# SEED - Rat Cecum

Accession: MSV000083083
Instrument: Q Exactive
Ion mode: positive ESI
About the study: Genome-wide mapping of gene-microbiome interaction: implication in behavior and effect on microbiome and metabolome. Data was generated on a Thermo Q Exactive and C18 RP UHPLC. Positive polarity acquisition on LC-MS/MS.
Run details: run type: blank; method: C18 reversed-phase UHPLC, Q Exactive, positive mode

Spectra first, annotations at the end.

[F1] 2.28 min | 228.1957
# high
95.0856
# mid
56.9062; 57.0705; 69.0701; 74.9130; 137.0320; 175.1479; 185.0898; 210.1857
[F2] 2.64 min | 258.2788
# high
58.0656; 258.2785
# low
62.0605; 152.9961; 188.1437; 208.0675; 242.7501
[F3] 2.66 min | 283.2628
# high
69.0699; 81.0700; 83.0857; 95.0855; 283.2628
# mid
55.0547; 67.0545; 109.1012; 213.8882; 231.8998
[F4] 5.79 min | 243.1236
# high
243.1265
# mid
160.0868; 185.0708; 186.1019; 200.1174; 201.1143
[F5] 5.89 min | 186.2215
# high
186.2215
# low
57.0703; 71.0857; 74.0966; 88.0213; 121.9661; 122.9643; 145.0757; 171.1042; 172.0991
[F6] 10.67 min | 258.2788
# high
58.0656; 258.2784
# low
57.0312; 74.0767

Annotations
F1 (228.1957): Composition C13H26NO2+; not identified further.
Peaks: 210.1857: C13H24NO+ (loss of H2O); 175.1479: C13H19+ (loss of 2 H2O + NH3); 95.0856: C7H11+; 69.0701: C5H9+; 57.0705: C4H9+
F2 (258.2788): Composition C16H36NO+; not identified further.
Peaks: 258.2785: C16H36NO+ precursor; 62.0605: C2H8NO+; 58.0656: C3H8N+
F3 (283.2628): Composition C18H35O2+; not identified further.
Peaks: 283.2628: C18H35O2+ precursor; 109.1012: C8H13+; 95.0855: C7H11+; 83.0857: C6H11+; 81.0700: C6H9+; 69.0699: C5H9+; 67.0545: C5H7+; 55.0547: C4H7+
F4 (243.1236): Ion C13H15N4O+, likely [M+H]+ of C13H14N4O; structure open.
Peaks: 243.1265: C13H15N4O+ precursor; 200.1174: C12H14N3+ (loss of HNCO); 186.1019: C11H12N3+ (loss of C2H3NO); 185.0708: C11H9N2O+ (loss of C2H6N2); 160.0868: C9H10N3+ (loss of C4H5NO)
F5 (186.2215): Composition C12H28N+; not identified further. (p = 1.00).
Peaks: 186.2215: C12H28N+ precursor; 74.0966: C4H12N+; 71.0857: C5H11+; 57.0703: C4H9+
F6 (258.2788): Composition C16H36NO+; not identified further. (p = 0.99).
Peaks: 258.2784: C16H36NO+ precursor; 58.0656: C3H8N+
